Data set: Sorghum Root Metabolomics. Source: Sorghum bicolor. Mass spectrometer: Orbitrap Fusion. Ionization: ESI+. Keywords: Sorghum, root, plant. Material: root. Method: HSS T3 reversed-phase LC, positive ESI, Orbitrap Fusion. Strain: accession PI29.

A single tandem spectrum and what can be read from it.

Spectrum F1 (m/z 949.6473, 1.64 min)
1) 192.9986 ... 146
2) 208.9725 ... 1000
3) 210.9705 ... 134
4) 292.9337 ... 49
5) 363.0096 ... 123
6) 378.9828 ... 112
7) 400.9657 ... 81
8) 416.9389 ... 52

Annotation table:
F1 (949.6473): Unassigned.
